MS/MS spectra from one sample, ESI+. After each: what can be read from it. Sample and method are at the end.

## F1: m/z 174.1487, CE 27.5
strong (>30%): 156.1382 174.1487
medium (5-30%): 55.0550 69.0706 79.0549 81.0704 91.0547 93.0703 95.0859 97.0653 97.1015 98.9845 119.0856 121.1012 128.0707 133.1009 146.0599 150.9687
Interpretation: Likely formula C9H19NO2 ([M+H]+, ion C9H20NO2+). (p = 0.95).
Peaks: m/z 174.1487 C9H20NO2+ precursor; m/z 156.1382 C9H18NO+ loss of H2O; m/z 121.1012 C9H13+ loss of 2 H2O + NH3; m/z 97.1015 C7H13+ loss of C2H7NO2; m/z 97.0653 C6H9O+ loss of C3H11NO; m/z 95.0859 C7H11+ loss of C2H9NO2; m/z 93.0703 C7H9+ loss of C2H11NO2; m/z 91.0547 C7H7+ loss of C2H13NO2; m/z 81.0704 C6H9+ loss of C3H11NO2; m/z 79.0549 C6H7+ loss of C3H13NO2; m/z 69.0706 C5H9+; m/z 55.0550 C4H7+
Possible structures for C9H19NO2 [M+H]+ (probability): 9-aminononanoic acid, NCCCCCCCCC(=O)O, p=0.49; none of these, p=0.51

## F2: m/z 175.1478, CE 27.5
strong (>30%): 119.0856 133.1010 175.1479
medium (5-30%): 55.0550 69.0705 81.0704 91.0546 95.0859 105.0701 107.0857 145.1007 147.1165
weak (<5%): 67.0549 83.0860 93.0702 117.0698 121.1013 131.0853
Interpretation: The ion is C13H19+. (p = 1.00).
Peaks: m/z 175.1479 C13H19+ precursor; m/z 147.1165 C11H15+ loss of C2H4; m/z 145.1007 C11H13+ loss of C2H6; m/z 133.1010 C10H13+ loss of C3H6; m/z 131.0853 C10H11+ loss of C3H8; m/z 119.0856 C9H11+ loss of C4H8; m/z 107.0857 C8H11+ loss of C5H8; m/z 105.0701 C8H9+ loss of C5H10; m/z 95.0859 C7H11+ loss of C6H8; m/z 93.0702 C7H9+ loss of C6H10; m/z 91.0546 C7H7+ loss of C6H12; m/z 83.0860 C6H11+ loss of C7H8; m/z 81.0704 C6H9+ loss of C7H10; m/z 69.0705 C5H9+; m/z 55.0550 C4H7+
Possible structures for C13H20O [M+H-H2O]+ (probability): 2,5,5-trimethyl-1,3,6,7-tetrahydronaphthalen-2-ol, CC1(O)CC=C2C(=CCCC2(C)C)C1, p=0.12; CC1=CC2=CC(O)CC(C)(C)C2CC1 (in silico), p=0.03; none of these, p=0.85

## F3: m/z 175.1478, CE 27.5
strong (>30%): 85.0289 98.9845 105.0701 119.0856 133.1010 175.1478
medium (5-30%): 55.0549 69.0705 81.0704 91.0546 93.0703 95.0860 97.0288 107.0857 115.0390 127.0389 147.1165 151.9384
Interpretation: The ion is C13H19+. (p = 1.00).
Peaks: m/z 175.1478 C13H19+ precursor; m/z 147.1165 C11H15+ loss of C2H4; m/z 133.1010 C10H13+ loss of C3H6; m/z 119.0856 C9H11+ loss of C4H8; m/z 107.0857 C8H11+ loss of C5H8; m/z 105.0701 C8H9+ loss of C5H10; m/z 95.0860 C7H11+ loss of C6H8; m/z 93.0703 C7H9+ loss of C6H10; m/z 91.0546 C7H7+ loss of C6H12; m/z 81.0704 C6H9+ loss of C7H10; m/z 69.0705 C5H9+; m/z 55.0549 C4H7+
Possible structures for C13H20O [M+H-H2O]+ (probability): 2,5,5-trimethyl-1,3,6,7-tetrahydronaphthalen-2-ol, CC1(O)CC=C2C(=CCCC2(C)C)C1, p=0.12; CC1=CC2=CC(O)CC(C)(C)C2CC1 (in silico), p=0.03; none of these, p=0.85

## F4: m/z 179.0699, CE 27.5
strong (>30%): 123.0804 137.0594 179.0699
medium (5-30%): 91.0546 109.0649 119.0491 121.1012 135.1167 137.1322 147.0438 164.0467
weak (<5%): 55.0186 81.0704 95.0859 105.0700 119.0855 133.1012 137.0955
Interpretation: The ion is C10H11O3+. (p = 1.00).
Peaks: m/z 179.0699 C10H11O3+ precursor; m/z 164.0467 C9H8O3+•; m/z 147.0438 C9H7O2+ loss of CH4O; m/z 137.0594 C8H9O2+ loss of C2H2O; m/z 123.0804 C8H11O+ loss of C2O2; m/z 119.0491 C8H7O+ loss of C2H4O2; m/z 109.0649 C7H9O+ loss of C3H2O2; m/z 105.0700 C8H9+ loss of C2H2O3; m/z 95.0859 C7H11+ loss of C3O3; m/z 91.0546 C7H7+ loss of C3H4O3; m/z 81.0704 C6H9+ loss of C4H2O3; m/z 55.0186 C3H3O+

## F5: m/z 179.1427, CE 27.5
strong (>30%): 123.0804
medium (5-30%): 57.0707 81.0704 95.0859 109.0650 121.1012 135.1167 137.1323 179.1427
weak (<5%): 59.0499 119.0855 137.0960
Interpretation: The ion is C12H19O+. (p = 1.00).
Peaks: m/z 179.1427 C12H19O+ precursor; m/z 137.1323 C10H17+ loss of C2H2O; m/z 135.1167 C10H15+ loss of C2H4O; m/z 123.0804 C8H11O+ loss of C4H8; m/z 121.1012 C9H13+ loss of C3H6O; m/z 119.0855 C9H11+ loss of C3H8O; m/z 109.0650 C7H9O+ loss of C5H10; m/z 95.0859 C7H11+ loss of C5H8O; m/z 81.0704 C6H9+ loss of C6H10O; m/z 59.0499 C3H7O+; m/z 57.0707 C4H9+

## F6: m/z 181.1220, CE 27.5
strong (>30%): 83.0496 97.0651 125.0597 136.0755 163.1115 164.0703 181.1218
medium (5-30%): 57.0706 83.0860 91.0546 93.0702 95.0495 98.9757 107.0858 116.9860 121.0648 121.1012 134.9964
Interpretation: Likely formula C11H16O2 ([M+H]+, ion C11H17O2+). (p = 0.93).
Peaks: m/z 181.1218 C11H17O2+ precursor; m/z 163.1115 C11H15O+ loss of H2O; m/z 125.0597 C7H9O2+ loss of C4H8; m/z 121.1012 C9H13+ loss of C2H4O2; m/z 121.0648 C8H9O+ loss of C3H8O; m/z 107.0858 C8H11+ loss of C3H6O2; m/z 97.0651 C6H9O+ loss of C5H8O; m/z 95.0495 C6H7O+ loss of C5H10O; m/z 93.0702 C7H9+ loss of C4H8O2; m/z 91.0546 C7H7+ loss of C4H10O2; m/z 83.0860 C6H11+ loss of C5H6O2; m/z 83.0496 C5H7O+ loss of C6H10O; m/z 57.0706 C4H9+

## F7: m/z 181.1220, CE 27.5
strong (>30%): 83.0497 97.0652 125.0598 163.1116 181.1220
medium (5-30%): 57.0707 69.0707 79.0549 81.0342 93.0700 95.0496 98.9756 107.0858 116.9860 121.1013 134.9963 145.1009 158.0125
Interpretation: The ion is C11H17O2+. (p = 1.00).
Peaks: m/z 181.1220 C11H17O2+ precursor; m/z 163.1116 C11H15O+ loss of H2O; m/z 145.1009 C11H13+ loss of 2 H2O; m/z 125.0598 C7H9O2+ loss of C4H8; m/z 121.1013 C9H13+ loss of C2H4O2; m/z 107.0858 C8H11+ loss of C3H6O2; m/z 97.0652 C6H9O+ loss of C5H8O; m/z 95.0496 C6H7O+ loss of C5H10O; m/z 93.0700 C7H9+ loss of C4H8O2; m/z 83.0497 C5H7O+ loss of C6H10O; m/z 81.0342 C5H5O+; m/z 79.0549 C6H7+; m/z 69.0707 C5H9+; m/z 57.0707 C4H9+

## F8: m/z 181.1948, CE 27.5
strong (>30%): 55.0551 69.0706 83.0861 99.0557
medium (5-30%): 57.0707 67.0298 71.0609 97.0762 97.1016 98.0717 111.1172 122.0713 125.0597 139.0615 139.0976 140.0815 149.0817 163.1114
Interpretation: The ion is C13H25+. (p = 0.96).
Peaks: m/z 111.1172 C8H15+ loss of C5H10; m/z 97.1016 C7H13+ loss of C6H12; m/z 83.0861 C6H11+ loss of C7H14; m/z 69.0706 C5H9+; m/z 57.0707 C4H9+; m/z 55.0551 C4H7+

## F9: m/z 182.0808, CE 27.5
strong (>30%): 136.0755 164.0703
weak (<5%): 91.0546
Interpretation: Likely formula C9H11NO3 ([M+H]+, ion C9H12NO3+). (p = 0.86).
Peaks: m/z 164.0703 C9H10NO2+ loss of H2O; m/z 136.0755 C8H10NO+ loss of CH2O2
Possible structures for C9H11NO3 [M+H]+ (probability): Tyrosine, NC(Cc1ccc(O)cc1)C(=O)O, p=0.13; none of these, p=0.87

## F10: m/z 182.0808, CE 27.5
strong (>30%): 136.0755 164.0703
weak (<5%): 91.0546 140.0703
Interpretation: Likely formula C9H11NO3 ([M+H]+, ion C9H12NO3+). (p = 0.86).
Peaks: m/z 164.0703 C9H10NO2+ loss of H2O; m/z 136.0755 C8H10NO+ loss of CH2O2
Possible structures for C9H11NO3 [M+H]+ (probability): Tyrosine, NC(Cc1ccc(O)cc1)C(=O)O, p=0.13; none of these, p=0.87

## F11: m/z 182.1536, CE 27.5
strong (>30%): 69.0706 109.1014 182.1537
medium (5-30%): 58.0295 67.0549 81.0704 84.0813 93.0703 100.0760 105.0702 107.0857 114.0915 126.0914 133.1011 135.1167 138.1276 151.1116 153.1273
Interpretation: Likely formula C11H19NO ([M+H]+, ion C11H20NO+). (p = 0.84).
Peaks: m/z 182.1537 C11H20NO+ precursor; m/z 153.1273 C10H17O+ loss of CH3N; m/z 151.1116 C10H15O+ loss of CH5N; m/z 138.1276 C9H16N+ loss of C2H4O; m/z 135.1167 C10H15+ loss of CH5NO; m/z 133.1011 C10H13+ loss of CH7NO; m/z 126.0914 C7H12NO+ loss of C4H8; m/z 114.0915 C6H12NO+ loss of C5H8; m/z 109.1014 C8H13+ loss of C3H7NO; m/z 107.0857 C8H11+ loss of C3H9NO; m/z 105.0702 C8H9+ loss of C3H11NO; m/z 100.0760 C5H10NO+ loss of C6H10; m/z 93.0703 C7H9+ loss of C4H11NO; m/z 84.0813 C5H10N+ loss of C6H10O; m/z 81.0704 C6H9+; m/z 69.0706 C5H9+; m/z 67.0549 C5H7+; m/z 58.0295 C2H4NO+

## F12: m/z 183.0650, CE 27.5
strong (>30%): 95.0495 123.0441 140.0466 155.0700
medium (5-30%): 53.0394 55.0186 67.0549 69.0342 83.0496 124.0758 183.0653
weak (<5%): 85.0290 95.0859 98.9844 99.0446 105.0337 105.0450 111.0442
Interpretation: Formula C9H10O4, ion [M+H]+. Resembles Syringaldehyde (COc1cc(C=O)cc(OC)c1O) but not peak for peak; possibly an isomer. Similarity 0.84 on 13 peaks.
Peaks: m/z 183.0653 C9H11O4+ precursor; m/z 155.0700 C8H11O3+ loss of CO; m/z 140.0466 C7H8O3+•; m/z 123.0441 C7H7O2+ loss of C2H4O2; m/z 95.0495 C6H7O+ loss of C3H4O3; m/z 67.0549 C5H7+; m/z 55.0186 C3H3O+; m/z 53.0394 C4H5+

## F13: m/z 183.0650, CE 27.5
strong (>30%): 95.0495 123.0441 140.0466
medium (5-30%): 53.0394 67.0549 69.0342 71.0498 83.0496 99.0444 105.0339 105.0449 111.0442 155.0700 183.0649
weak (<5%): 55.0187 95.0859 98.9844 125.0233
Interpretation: [M+H]+ of C9H10O4. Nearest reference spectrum Syringaldehyde, COc1cc(C=O)cc(OC)c1O; the fit is partial, so an isomer is as likely. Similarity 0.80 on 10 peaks.
Peaks: m/z 183.0649 C9H11O4+ precursor; m/z 155.0700 C8H11O3+ loss of CO; m/z 140.0466 C7H8O3+•; m/z 125.0233 C6H5O3+ loss of C3H6O; m/z 123.0441 C7H7O2+ loss of C2H4O2; m/z 95.0495 C6H7O+ loss of C3H4O3; m/z 67.0549 C5H7+; m/z 55.0187 C3H3O+; m/z 53.0394 C4H5+

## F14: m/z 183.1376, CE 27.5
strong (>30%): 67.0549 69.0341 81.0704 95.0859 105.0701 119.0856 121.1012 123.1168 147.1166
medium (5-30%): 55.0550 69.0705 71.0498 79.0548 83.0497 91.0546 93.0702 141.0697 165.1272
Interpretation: The ion is C11H19O2+. (p = 1.00).
Peaks: m/z 165.1272 C11H17O+ loss of H2O; m/z 147.1166 C11H15+ loss of 2 H2O; m/z 123.1168 C9H15+ loss of C2H4O2; m/z 121.1012 C9H13+ loss of C2H6O2; m/z 119.0856 C9H11+ loss of C2H8O2; m/z 105.0701 C8H9+ loss of C3H10O2; m/z 95.0859 C7H11+ loss of C4H8O2; m/z 93.0702 C7H9+ loss of C4H10O2; m/z 91.0546 C7H7+ loss of C4H12O2; m/z 83.0497 C5H7O+; m/z 81.0704 C6H9+; m/z 79.0548 C6H7+; m/z 71.0498 C4H7O+; m/z 69.0705 C5H9+; m/z 69.0341 C4H5O+; m/z 67.0549 C5H7+; m/z 55.0550 C4H7+

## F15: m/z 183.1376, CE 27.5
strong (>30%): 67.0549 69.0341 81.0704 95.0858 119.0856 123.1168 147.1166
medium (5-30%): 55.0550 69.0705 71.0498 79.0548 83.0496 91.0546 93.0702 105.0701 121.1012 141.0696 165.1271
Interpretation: The ion is C11H19O2+. (p = 1.00).
Peaks: m/z 165.1271 C11H17O+ loss of H2O; m/z 147.1166 C11H15+ loss of 2 H2O; m/z 123.1168 C9H15+ loss of C2H4O2; m/z 121.1012 C9H13+ loss of C2H6O2; m/z 119.0856 C9H11+ loss of C2H8O2; m/z 105.0701 C8H9+ loss of C3H10O2; m/z 95.0858 C7H11+ loss of C4H8O2; m/z 93.0702 C7H9+ loss of C4H10O2; m/z 91.0546 C7H7+ loss of C4H12O2; m/z 83.0496 C5H7O+; m/z 81.0704 C6H9+; m/z 79.0548 C6H7+; m/z 71.0498 C4H7O+; m/z 69.0705 C5H9+; m/z 69.0341 C4H5O+; m/z 67.0549 C5H7+; m/z 55.0550 C4H7+

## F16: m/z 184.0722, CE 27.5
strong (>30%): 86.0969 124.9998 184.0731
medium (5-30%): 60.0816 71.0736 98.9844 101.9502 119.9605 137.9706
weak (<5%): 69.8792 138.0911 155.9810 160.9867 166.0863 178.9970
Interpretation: [M]+ of C5H15NO4P: Phosphocholine, C[N+](C)(C)CCOP(=O)([O-])O. (p = 0.96).
Peaks: m/z 184.0731 C5H15NO4P+ precursor; m/z 124.9998 C2H6O4P+ loss of C3H9N; m/z 98.9844 H4O4P+ loss of C5H11N; m/z 86.0969 C5H12N+ loss of H3PO4; m/z 60.0816 C3H10N+ protonated trimethylamine
Possible structures for C5H14NO4P [M]+ (probability): Phosphocholine, C[N+](C)(C)CCOP(=O)([O-])O, p=0.96; none of these, p=0.04

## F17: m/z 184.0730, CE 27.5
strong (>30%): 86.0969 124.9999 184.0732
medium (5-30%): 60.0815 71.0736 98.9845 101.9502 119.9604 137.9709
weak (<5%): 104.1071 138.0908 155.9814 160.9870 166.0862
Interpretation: [M]+ of C5H15NO4P: Phosphocholine, C[N+](C)(C)CCOP(=O)([O-])O. (p = 0.96).
Peaks: m/z 184.0732 C5H15NO4P+ precursor; m/z 124.9999 C2H6O4P+ loss of C3H9N; m/z 98.9845 H4O4P+ loss of C5H11N; m/z 86.0969 C5H12N+ loss of H3PO4; m/z 60.0815 C3H10N+ protonated trimethylamine
Possible structures for C5H14NO4P [M]+ (probability): Phosphocholine, C[N+](C)(C)CCOP(=O)([O-])O, p=0.96; none of these, p=0.04

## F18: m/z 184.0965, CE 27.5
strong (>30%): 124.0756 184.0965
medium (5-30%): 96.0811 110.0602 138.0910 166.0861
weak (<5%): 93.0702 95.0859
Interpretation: The ion is C9H14NO3+. (p = 1.00).
Peaks: m/z 184.0965 C9H14NO3+ precursor; m/z 166.0861 C9H12NO2+ loss of H2O; m/z 138.0910 C8H12NO+ loss of CH2O2; m/z 124.0756 C7H10NO+ loss of C2H4O2; m/z 110.0602 C6H8NO+ loss of C3H6O2; m/z 96.0811 C6H10N+ loss of C3H4O3

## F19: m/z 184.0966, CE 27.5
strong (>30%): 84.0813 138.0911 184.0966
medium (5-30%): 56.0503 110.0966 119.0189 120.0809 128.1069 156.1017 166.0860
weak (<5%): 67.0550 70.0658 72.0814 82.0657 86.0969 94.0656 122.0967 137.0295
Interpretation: The ion is C9H14NO3+. (p = 0.94).
Peaks: m/z 184.0966 C9H14NO3+ precursor; m/z 166.0860 C9H12NO2+ loss of H2O; m/z 156.1017 C8H14NO2+ loss of CO; m/z 138.0911 C8H12NO+ loss of CH2O2; m/z 128.1069 C7H14NO+ loss of C2O2; m/z 122.0967 C8H12N+ loss of CH2O3; m/z 120.0809 C8H10N+ loss of CH2O2 + H2O; m/z 110.0966 C7H12N+ loss of C2H2O3; m/z 94.0656 C6H8N+ loss of C3H6O3; m/z 86.0969 C5H12N+ loss of C4H2O3; m/z 84.0813 C5H10N+; m/z 82.0657 C5H8N+; m/z 72.0814 C4H10N+; m/z 70.0658 C4H8N+; m/z 67.0550 C5H7+; m/z 56.0503 C3H6N+

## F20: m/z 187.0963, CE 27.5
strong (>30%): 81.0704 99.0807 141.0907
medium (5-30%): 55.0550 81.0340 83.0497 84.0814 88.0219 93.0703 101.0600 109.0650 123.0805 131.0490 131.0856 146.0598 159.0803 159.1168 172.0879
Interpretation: Likely formula C9H14O4 ([M+H]+, ion C9H15O4+). (p = 0.87).
Peaks: m/z 141.0907 C8H13O2+ loss of CH2O2; m/z 123.0805 C8H11O+ loss of CH2O2 + H2O; m/z 109.0650 C7H9O+ loss of C2H6O3; m/z 101.0600 C5H9O2+ loss of C4H6O2; m/z 99.0807 C6H11O+ loss of C3H4O3; m/z 93.0703 C7H9+ loss of C2H6O4; m/z 83.0497 C5H7O+; m/z 81.0704 C6H9+; m/z 81.0340 C5H5O+; m/z 55.0550 C4H7+

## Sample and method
Species named by the depositors: Pithecellobium dulce
MS platform: Q Exactive
Project: Reference metabolome of Pithecellobium dulce, several tissues, redundant spectra removed
